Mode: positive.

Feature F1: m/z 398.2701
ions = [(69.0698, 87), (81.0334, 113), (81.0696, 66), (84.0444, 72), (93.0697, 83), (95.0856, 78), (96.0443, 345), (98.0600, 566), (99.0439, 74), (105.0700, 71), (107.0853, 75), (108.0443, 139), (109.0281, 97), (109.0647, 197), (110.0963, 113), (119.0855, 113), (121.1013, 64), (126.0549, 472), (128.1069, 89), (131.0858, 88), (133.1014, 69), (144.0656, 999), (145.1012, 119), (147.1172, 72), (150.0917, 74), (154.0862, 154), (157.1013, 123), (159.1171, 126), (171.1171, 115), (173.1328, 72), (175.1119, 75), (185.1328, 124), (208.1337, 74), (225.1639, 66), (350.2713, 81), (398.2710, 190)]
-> Formula only (level 4): ion C25H36NO3+; adduct uncertain. Elutes at 9.6 min.
Annotated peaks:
- m/z 69.0698 C5H9+
- m/z 81.0334 C5H5O+
- m/z 81.0696 C6H9+
- m/z 84.0444 C4H6NO+
- m/z 93.0697 C7H9+
- m/z 95.0856 C7H11+
- m/z 96.0443 C5H6NO+
- m/z 98.0600 C5H8NO+
- m/z 99.0439 C5H7O2+
- m/z 105.0700 C8H9+
- m/z 107.0853 C8H11+
- m/z 108.0443 C6H6NO+
- m/z 109.0281 C6H5O2+
- m/z 109.0647 C7H9O+
- m/z 110.0963 C7H12N+
- m/z 119.0855 C9H11+
- m/z 121.1013 C9H13+
- m/z 126.0549 C6H8NO2+
- m/z 128.1069 C7H14NO+
- m/z 131.0858 C10H11+
- m/z 133.1014 C10H13+
- m/z 144.0656 C6H10NO3+
- m/z 145.1012 C11H13+
- m/z 147.1172 C11H15+
- m/z 150.0917 C9H12NO+
- m/z 154.0862 C8H12NO2+
- m/z 157.1013 C12H13+
- m/z 159.1171 C12H15+
- m/z 171.1171 C13H15+
- m/z 173.1328 C13H17+
- m/z 175.1119 C12H15O+
- m/z 185.1328 C14H17+
- m/z 208.1337 C12H18NO2+
- m/z 225.1639 C17H21+
- m/z 398.2710 precursor

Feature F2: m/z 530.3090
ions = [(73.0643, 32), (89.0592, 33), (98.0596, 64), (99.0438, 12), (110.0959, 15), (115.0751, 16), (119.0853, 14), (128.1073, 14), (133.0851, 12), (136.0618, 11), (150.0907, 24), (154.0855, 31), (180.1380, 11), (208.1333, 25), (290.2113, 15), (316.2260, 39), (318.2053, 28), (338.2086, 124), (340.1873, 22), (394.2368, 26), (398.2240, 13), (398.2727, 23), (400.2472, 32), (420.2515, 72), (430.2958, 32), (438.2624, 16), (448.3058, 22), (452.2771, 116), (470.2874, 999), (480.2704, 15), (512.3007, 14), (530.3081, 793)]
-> Likely formula C28H45NO7 ([M+Na]+, ion C28H45NNaO7+). Elutes at 9.6 min.
Annotated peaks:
- m/z 98.0596 C5H8NO+
- m/z 338.2086 C20H29NNaO2+
- m/z 452.2771 C26H39NNaO4+ loss of C2H6O3
- m/z 470.2874 C26H41NNaO5+ loss of C2H4O2
- m/z 530.3081 precursor

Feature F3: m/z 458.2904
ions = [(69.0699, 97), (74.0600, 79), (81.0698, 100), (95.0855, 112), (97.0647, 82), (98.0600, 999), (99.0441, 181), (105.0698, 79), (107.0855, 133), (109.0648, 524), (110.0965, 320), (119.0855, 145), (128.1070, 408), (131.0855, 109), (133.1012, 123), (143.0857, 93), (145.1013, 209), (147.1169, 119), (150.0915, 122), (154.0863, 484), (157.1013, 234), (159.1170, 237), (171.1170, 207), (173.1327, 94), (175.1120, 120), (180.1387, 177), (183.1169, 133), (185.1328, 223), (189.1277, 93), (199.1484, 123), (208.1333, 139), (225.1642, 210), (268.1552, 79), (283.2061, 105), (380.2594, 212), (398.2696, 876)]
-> Ion formula C27H40NO5+; adduct and structure open. Elutes at 9.6 min.
Annotated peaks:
- m/z 69.0699 C5H9+
- m/z 74.0600 C3H8NO+
- m/z 81.0698 C6H9+
- m/z 95.0855 C7H11+
- m/z 97.0647 C6H9O+
- m/z 98.0600 C5H8NO+
- m/z 99.0441 C5H7O2+
- m/z 105.0698 C8H9+
- m/z 107.0855 C8H11+
- m/z 109.0648 C7H9O+
- m/z 110.0965 C7H12N+
- m/z 119.0855 C9H11+
- m/z 128.1070 C7H14NO+
- m/z 131.0855 C10H11+
- m/z 133.1012 C10H13+
- m/z 143.0857 C11H11+
- m/z 145.1013 C11H13+
- m/z 147.1169 C11H15+
- m/z 150.0915 C9H12NO+
- m/z 154.0863 C8H12NO2+
- m/z 157.1013 C12H13+
- m/z 159.1170 C12H15+
- m/z 171.1170 C13H15+
- m/z 173.1327 C13H17+
- m/z 175.1120 C12H15O+
- m/z 180.1387 C11H18NO+
- m/z 183.1169 C14H15+
- m/z 185.1328 C14H17+
- m/z 189.1277 C13H17O+
- m/z 199.1484 C15H19+
- m/z 208.1333 C12H18NO2+
- m/z 225.1642 C17H21+
- m/z 268.1552 C14H22NO4+
- m/z 283.2061 C20H27O+
- m/z 380.2594 C25H34NO2+ loss of C2H6O3
- m/z 398.2696 C25H36NO3+ loss of C2H4O2

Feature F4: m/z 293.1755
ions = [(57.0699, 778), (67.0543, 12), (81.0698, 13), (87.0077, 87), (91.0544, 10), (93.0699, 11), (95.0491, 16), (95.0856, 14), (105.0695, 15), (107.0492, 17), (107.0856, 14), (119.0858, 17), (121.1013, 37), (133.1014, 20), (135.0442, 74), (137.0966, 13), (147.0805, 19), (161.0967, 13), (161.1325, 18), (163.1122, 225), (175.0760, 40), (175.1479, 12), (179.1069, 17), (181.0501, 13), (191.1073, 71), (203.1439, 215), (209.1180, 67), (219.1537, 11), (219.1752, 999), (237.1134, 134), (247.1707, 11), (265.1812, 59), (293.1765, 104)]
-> Likely formula C17H24O4 ([M+H]+, ion C17H25O4+). Elutes at 9.7 min.
Chance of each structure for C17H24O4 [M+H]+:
- 3-(3,5-ditert-butyl-4-hydroxyphenyl)-2-oxopropanoic acid, CC(C)(C)c1cc(CC(=O)C(=O)O)cc(C(C)(C)C)c1O: 0.48
- not listed: 0.52
Annotated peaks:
- m/z 57.0699 C4H9+
- m/z 87.0077 C3H3O3+
- m/z 135.0442 C8H7O2+
- m/z 163.1122 C11H15O+
- m/z 175.0760 C11H11O2+
- m/z 191.1073 C12H15O2+
- m/z 203.1439 C14H19O+ loss of C3H6O3
- m/z 209.1180 C12H17O3+ loss of C5H8O
- m/z 219.1752 C15H23O+ loss of C2H2O3
- m/z 293.1765 precursor

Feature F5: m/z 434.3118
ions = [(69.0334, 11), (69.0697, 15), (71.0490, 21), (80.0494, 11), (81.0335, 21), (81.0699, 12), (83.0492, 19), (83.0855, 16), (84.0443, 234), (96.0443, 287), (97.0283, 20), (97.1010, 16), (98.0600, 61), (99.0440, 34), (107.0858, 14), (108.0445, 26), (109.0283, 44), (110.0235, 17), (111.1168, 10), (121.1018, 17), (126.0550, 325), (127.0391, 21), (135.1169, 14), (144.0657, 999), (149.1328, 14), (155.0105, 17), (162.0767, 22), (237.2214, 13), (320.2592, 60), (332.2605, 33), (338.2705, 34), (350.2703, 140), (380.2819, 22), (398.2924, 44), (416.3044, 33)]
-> Likely formula C22H43NO7 ([M+H]+, ion C22H44NO7+). Class: Organooxygen compounds. Elutes at 9.7 min.
Chance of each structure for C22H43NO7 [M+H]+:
- CCCCCCCCCCCCCC(O)CC(=O)NC1C(O)OC(CO)C(O)C1O (in silico): 0.08
- CCCCCCCCCCCCCC(O)CC(=O)NC(C=O)C(O)C(O)C(O)CO (in silico): 0.07
- not listed: 0.85
Annotated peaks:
- m/z 84.0443 C4H6NO+
- m/z 96.0443 C5H6NO+
- m/z 98.0600 C5H8NO+
- m/z 109.0283 C6H5O2+
- m/z 126.0550 C6H8NO2+
- m/z 144.0657 C6H10NO3+
- m/z 320.2592 C20H34NO2+
- m/z 350.2703 C21H36NO3+ loss of CH8O4

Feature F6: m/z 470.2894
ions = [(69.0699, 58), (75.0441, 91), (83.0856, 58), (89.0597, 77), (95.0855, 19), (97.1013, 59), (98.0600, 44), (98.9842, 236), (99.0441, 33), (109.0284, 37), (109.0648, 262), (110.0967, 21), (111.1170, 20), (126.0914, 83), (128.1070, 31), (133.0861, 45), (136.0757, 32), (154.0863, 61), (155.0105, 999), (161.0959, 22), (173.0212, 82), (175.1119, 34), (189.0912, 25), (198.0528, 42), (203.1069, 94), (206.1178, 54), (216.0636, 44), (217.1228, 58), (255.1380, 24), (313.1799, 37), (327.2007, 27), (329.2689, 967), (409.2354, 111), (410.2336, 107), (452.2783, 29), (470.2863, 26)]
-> Ion formula C21H45NO8P+; adduct and structure open. Class: Glycerophospholipids. Elutes at 9.7 min.
Annotated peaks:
- m/z 69.0699 C5H9+
- m/z 75.0441 C3H7O2+
- m/z 83.0856 C6H11+
- m/z 89.0597 C4H9O2+
- m/z 97.1013 C7H13+
- m/z 98.0600 C5H8NO+
- m/z 98.9842 H4O4P+
- m/z 109.0648 C7H9O+
- m/z 126.0914 C7H12NO+
- m/z 133.0861 C6H13O3+
- m/z 154.0863 C8H12NO2+
- m/z 155.0105 C3H8O5P+
- m/z 173.0212 C3H10O6P+
- m/z 198.0528 C5H13NO5P+
- m/z 203.1069 C13H15O2+
- m/z 206.1178 C12H16NO2+
- m/z 216.0636 C5H15NO6P+
- m/z 217.1228 C14H17O2+
- m/z 329.2689 C19H37O4+
- m/z 409.2354 C19H38O7P+ loss of C2H7NO
- m/z 470.2863 precursor

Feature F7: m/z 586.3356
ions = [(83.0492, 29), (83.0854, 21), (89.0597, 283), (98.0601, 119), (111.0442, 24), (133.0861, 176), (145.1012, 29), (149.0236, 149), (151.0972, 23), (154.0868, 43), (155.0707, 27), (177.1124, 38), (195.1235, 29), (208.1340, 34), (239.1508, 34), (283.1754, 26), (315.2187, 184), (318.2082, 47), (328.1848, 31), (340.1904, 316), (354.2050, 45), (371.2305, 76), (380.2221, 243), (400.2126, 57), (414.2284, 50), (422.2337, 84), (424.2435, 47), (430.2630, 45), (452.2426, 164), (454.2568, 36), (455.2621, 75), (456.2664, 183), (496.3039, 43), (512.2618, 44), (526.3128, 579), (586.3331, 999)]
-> Likely formula C31H49NO8 ([M+Na]+, ion C31H49NNaO8+). Class: Organooxygen compounds. Elutes at 9.7 min.
Annotated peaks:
- m/z 83.0492 C5H7O+
- m/z 98.0601 C5H8NO+
- m/z 111.0442 C6H7O2+
- m/z 145.1012 C11H13+
- m/z 149.0236 C8H5O3+
- m/z 154.0868 C8H12NO2+
- m/z 155.0707 C8H11O3+
- m/z 195.1235 C8H19O5+
- m/z 208.1340 C12H18NO2+
- m/z 283.1754 C12H27O7+
- m/z 315.2187 C20H29NO2+•
- m/z 340.1904 C21H26NO3+
- m/z 371.2305 C19H33NO6+•
- m/z 400.2126 C23H30NO5+
- m/z 414.2284 C24H32NO5+
- m/z 452.2426 C25H35NNaO5+
- m/z 454.2568 C25H37NNaO5+
- m/z 512.2618 C27H39NNaO7+ loss of C4H10O
- m/z 526.3128 C29H45NNaO6+ loss of C2H4O2
- m/z 586.3331 precursor

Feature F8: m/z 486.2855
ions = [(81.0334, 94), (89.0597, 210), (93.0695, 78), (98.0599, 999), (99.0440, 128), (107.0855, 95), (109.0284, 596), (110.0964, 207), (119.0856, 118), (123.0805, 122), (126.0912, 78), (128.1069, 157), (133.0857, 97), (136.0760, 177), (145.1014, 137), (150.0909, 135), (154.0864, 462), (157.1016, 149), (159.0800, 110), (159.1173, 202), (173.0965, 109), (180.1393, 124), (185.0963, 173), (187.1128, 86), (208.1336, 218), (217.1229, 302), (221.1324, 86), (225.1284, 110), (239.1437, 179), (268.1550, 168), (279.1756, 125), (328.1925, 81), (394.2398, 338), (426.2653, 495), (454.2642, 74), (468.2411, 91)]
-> Ion formula C28H40NO6+; adduct and structure open. Elutes at 9.7 min.
Chance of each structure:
- CC(=O)OC(C)C=CC(=O)NC1CC(C)C(CC=C(C)C=CC2OC3(CC3)CC3(CO3)C2O)OC1C as [M+H-H2O]+: 0.19
- COC1(C)CC2(CO2)C(O)C(C=CC(C)=CCC2OC(C)C(NC(=O)C=CC(C)OC(C)=O)CC2C)O1 as [M+H-2H2O]+: 0.14
- CC(=O)OC(C)C=CC(=O)NC1CC(C)C(CC=C(C)C=CC2OC(C)(C)C(O)C3(CO3)C2O)OC1C as [M+H-2H2O]+: 0.09
- Spliceostatin B, C=C1CC(C=CC(C)=CCC2OC(C)C(NC(=O)C=CC(C)OC(C)=O)CC2C)OC(CC(=O)O)C1 as [M+H-H2O]+: 0.06
- CC(=O)OC(C)C=CC(=O)NC1CC(C)C(CC=C(C)C=CC2CC3(CO3)CC(CC=O)O2)OC1C as [M+H-H2O]+: 0.05
- not listed: 0.47
Annotated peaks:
- m/z 81.0334 C5H5O+
- m/z 93.0695 C7H9+
- m/z 98.0599 C5H8NO+
- m/z 99.0440 C5H7O2+
- m/z 107.0855 C8H11+
- m/z 109.0284 C6H5O2+
- m/z 110.0964 C7H12N+
- m/z 119.0856 C9H11+
- m/z 123.0805 C8H11O+
- m/z 126.0912 C7H12NO+
- m/z 128.1069 C7H14NO+
- m/z 136.0760 C8H10NO+
- m/z 145.1014 C11H13+
- m/z 150.0909 C9H12NO+
- m/z 154.0864 C8H12NO2+
- m/z 157.1016 C12H13+
- m/z 159.0800 C11H11O+
- m/z 159.1173 C12H15+
- m/z 173.0965 C12H13O+
- m/z 185.0963 C13H13O+
- m/z 208.1336 C12H18NO2+
- m/z 217.1229 C14H17O2+
- m/z 221.1324 C17H17+
- m/z 239.1437 C17H19O+
- m/z 268.1550 C14H22NO4+
- m/z 426.2653 C26H36NO4+ loss of C2H4O2

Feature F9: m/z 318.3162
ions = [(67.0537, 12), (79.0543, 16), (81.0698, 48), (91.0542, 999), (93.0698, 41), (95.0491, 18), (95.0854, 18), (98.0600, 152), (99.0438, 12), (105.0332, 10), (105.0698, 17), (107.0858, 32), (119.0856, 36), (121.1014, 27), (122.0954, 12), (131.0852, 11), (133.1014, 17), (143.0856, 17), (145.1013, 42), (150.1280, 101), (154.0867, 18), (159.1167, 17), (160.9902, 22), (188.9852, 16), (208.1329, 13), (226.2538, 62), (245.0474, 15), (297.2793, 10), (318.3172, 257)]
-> Ion formula C22H40N+; adduct and structure open. Class: Benzene and substituted derivatives. Elutes at 9.7 min.
Chance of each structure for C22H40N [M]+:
- Benzalkonium, CCCCCCCCCCCCC[N+](C)(C)Cc1ccccc1: 0.20
- CCCCCCCCCCC(C)[N+](C)(CC)Cc1ccccc1 (in silico): 0.06
- not listed: 0.74
Annotated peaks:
- m/z 81.0698 C6H9+
- m/z 91.0542 C7H7+
- m/z 93.0698 C7H9+
- m/z 145.1013 C11H13+
- m/z 150.1280 C10H16N+
- m/z 226.2538 C15H32N+ loss of C7H8
- m/z 318.3172 precursor

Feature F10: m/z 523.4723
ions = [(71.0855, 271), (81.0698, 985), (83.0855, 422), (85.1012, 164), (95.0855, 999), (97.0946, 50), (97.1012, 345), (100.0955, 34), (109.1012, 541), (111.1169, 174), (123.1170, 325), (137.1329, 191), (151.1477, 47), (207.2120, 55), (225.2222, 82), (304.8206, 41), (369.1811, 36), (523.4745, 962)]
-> Ion formula probably C33H63O4+. Elutes at 9.8 min.
Annotated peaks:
- m/z 71.0855 C5H11+
- m/z 81.0698 C6H9+
- m/z 83.0855 C6H11+
- m/z 85.1012 C6H13+
- m/z 95.0855 C7H11+
- m/z 97.1012 C7H13+
- m/z 109.1012 C8H13+
- m/z 111.1169 C8H15+
- m/z 123.1170 C9H15+
- m/z 137.1329 C10H17+
- m/z 151.1477 C11H19+
- m/z 225.2222 C15H29O+
- m/z 523.4745 precursor

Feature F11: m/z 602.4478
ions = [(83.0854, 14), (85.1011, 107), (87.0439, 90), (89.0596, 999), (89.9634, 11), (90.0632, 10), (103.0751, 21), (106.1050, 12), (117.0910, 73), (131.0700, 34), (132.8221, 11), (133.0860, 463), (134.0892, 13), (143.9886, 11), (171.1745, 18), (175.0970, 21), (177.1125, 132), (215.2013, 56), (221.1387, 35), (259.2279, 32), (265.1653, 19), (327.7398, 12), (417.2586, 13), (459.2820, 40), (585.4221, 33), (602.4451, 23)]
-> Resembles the [M+NH4]+ spectrum of Polidocanol (CCCCCCCCCCCCOCCOCCOCCOCCOCCOCCOCCOCCOCCO, m/z 600.4681); the precursor differs by +O -CH2. Formula C29H60O11, [M+NH4]+. The formula is firmer than the structure. Elutes at 9.8 min.
Annotated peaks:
- m/z 83.0854 C6H11+
- m/z 85.1011 C6H13+
- m/z 87.0439 C4H7O2+
- m/z 89.0596 C4H9O2+
- m/z 117.0910 C6H13O2+
- m/z 131.0700 C6H11O3+
- m/z 133.0860 C6H13O3+
- m/z 171.1745 C11H23O+
- m/z 175.0970 C8H15O4+
- m/z 177.1125 C8H17O4+
- m/z 215.2013 C13H27O2+
- m/z 221.1387 C10H21O5+
- m/z 265.1653 C12H25O6+
- m/z 585.4221 C29H61O11+ loss of NH3
- m/z 602.4451 precursor

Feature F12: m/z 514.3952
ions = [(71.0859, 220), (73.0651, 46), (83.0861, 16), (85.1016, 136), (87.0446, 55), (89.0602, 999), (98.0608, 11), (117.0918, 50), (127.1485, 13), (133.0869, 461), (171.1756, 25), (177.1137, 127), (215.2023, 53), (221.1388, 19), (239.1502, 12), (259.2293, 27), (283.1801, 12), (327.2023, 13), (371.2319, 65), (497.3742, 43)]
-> Likely formula C25H52O9 ([M+NH4]+, ion C25H56NO9+). Class: Organooxygen compounds. Elutes at 9.8 min.
Chance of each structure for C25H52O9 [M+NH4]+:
- CCCCCCCCCOCCOCCOCCOCCOCCOCCOCCOCCO: 0.46
- CC(C)CCCCCCOCCOCCOCCOCCOCCOCCOCCOCCO (in silico): 0.03
- not listed: 0.51
Annotated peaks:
- m/z 71.0859 C5H11+
- m/z 73.0651 C4H9O+
- m/z 85.1016 C6H13+
- m/z 87.0446 C4H7O2+
- m/z 89.0602 C4H9O2+
- m/z 117.0918 C6H13O2+
- m/z 133.0869 C6H13O3+

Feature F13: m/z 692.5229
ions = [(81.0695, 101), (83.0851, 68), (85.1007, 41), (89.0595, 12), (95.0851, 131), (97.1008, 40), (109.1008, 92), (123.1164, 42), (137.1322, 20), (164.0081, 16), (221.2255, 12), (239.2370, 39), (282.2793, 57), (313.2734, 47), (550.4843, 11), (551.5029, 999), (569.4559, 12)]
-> [M+H]+ of PE 32:0, C37H74NO8P (rule-based lipid annotation). Sum composition; the individual chains are not resolved. Elutes at 9.9 min.
Annotated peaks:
- m/z 81.0695 C6H9+
- m/z 83.0851 C6H11+
- m/z 85.1007 C6H13+
- m/z 95.0851 C7H11+
- m/z 109.1008 C8H13+
- m/z 123.1164 C9H15+
- m/z 282.2793 C18H36NO+
- m/z 313.2734 C19H37O3+
- m/z 551.5029 C35H67O4+

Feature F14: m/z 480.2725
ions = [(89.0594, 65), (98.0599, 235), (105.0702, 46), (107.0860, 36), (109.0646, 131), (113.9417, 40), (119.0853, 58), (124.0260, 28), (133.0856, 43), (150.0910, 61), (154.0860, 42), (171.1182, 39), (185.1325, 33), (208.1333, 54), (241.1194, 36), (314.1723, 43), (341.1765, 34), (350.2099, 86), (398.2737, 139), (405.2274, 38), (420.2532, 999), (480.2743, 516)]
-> Likely formula C27H39NO5 ([M+Na]+, ion C27H39NNaO5+). Elutes at 9.9 min.
Annotated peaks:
- m/z 98.0599 C5H8NO+
- m/z 105.0702 C8H9+
- m/z 109.0646 C7H9O+
- m/z 119.0853 C9H11+
- m/z 150.0910 C9H12NO+
- m/z 154.0860 C8H12NO2+
- m/z 208.1333 C12H18NO2+
- m/z 314.1723 C17H25NNaO3+
- m/z 420.2532 C27H34NO3+ loss of H5NaO2
- m/z 480.2743 precursor

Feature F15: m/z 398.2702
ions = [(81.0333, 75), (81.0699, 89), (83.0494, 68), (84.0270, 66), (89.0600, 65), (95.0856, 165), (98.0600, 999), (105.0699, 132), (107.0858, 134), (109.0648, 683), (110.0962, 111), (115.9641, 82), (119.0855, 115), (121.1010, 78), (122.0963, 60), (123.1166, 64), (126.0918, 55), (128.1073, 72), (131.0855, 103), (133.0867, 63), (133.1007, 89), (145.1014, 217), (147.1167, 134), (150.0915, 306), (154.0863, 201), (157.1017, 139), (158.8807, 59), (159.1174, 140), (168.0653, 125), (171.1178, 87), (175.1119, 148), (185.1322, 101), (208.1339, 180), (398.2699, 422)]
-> Ion formula probably C25H36NO3+. Elutes at 9.9 min.
Annotated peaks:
- m/z 81.0333 C5H5O+
- m/z 81.0699 C6H9+
- m/z 83.0494 C5H7O+
- m/z 95.0856 C7H11+
- m/z 98.0600 C5H8NO+
- m/z 105.0699 C8H9+
- m/z 107.0858 C8H11+
- m/z 109.0648 C7H9O+
- m/z 110.0962 C7H12N+
- m/z 119.0855 C9H11+
- m/z 121.1010 C9H13+
- m/z 122.0963 C8H12N+
- m/z 123.1166 C9H15+
- m/z 126.0918 C7H12NO+
- m/z 128.1073 C7H14NO+
- m/z 131.0855 C10H11+
- m/z 133.1007 C10H13+
- m/z 145.1014 C11H13+
- m/z 147.1167 C11H15+
- m/z 150.0915 C9H12NO+
- m/z 154.0863 C8H12NO2+
- m/z 157.1017 C12H13+
- m/z 159.1174 C12H15+
- m/z 168.0653 C8H10NO3+
- m/z 175.1119 C12H15O+
- m/z 185.1322 C14H17+
- m/z 208.1339 C12H18NO2+
- m/z 398.2699 precursor

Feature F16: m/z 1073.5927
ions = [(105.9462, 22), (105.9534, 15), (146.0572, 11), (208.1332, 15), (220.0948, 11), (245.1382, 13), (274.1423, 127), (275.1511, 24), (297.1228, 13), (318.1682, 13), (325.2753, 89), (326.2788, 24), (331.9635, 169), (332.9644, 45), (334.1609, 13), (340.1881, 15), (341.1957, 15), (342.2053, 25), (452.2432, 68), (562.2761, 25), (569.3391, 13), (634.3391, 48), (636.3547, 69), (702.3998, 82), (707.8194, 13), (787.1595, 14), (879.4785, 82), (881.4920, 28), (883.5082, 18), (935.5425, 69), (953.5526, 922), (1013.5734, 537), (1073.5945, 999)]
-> Unassigned. Elutes at 10.0 min.

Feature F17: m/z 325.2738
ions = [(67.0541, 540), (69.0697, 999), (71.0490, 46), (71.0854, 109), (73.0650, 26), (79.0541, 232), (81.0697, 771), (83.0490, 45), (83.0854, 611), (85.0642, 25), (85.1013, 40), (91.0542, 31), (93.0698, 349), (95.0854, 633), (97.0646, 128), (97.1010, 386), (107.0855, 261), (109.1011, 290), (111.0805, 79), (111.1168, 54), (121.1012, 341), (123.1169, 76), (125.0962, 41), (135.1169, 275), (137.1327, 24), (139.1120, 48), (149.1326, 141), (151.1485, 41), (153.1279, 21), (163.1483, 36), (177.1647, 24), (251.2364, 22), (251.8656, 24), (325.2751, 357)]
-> Ion formula C20H37O3+; adduct and structure open. Class: Glycerolipids. Elutes at 10.0 min.
Annotated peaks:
- m/z 67.0541 C5H7+
- m/z 69.0697 C5H9+
- m/z 71.0490 C4H7O+
- m/z 71.0854 C5H11+
- m/z 79.0541 C6H7+
- m/z 81.0697 C6H9+
- m/z 83.0490 C5H7O+
- m/z 83.0854 C6H11+
- m/z 85.1013 C6H13+
- m/z 93.0698 C7H9+
- m/z 95.0854 C7H11+
- m/z 97.0646 C6H9O+
- m/z 97.1010 C7H13+
- m/z 107.0855 C8H11+
- m/z 109.1011 C8H13+
- m/z 111.0805 C7H11O+
- m/z 111.1168 C8H15+
- m/z 121.1012 C9H13+
- m/z 123.1169 C9H15+
- m/z 125.0962 C8H13O+
- m/z 135.1169 C10H15+
- m/z 139.1120 C9H15O+
- m/z 149.1326 C11H17+
- m/z 151.1485 C11H19+
- m/z 325.2751 precursor

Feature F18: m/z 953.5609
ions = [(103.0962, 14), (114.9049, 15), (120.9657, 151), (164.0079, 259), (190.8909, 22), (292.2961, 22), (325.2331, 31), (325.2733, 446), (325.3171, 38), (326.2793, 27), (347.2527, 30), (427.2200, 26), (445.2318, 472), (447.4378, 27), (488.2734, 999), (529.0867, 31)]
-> Ion formula C44H88N2NaO14P2+; adduct and structure open. Class: Glycerophospholipids. Elutes at 10.0 min.
Annotated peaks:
- m/z 164.0079 C2H8NNaO4P+
- m/z 488.2734 C22H44NNaO7P+

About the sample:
Source: Burkholderia
Acquired on: Orbitrap ID-X
Sample: method: Orbitrap ID-X LC-MS/MS; extract: butanol; medium: M9
Study: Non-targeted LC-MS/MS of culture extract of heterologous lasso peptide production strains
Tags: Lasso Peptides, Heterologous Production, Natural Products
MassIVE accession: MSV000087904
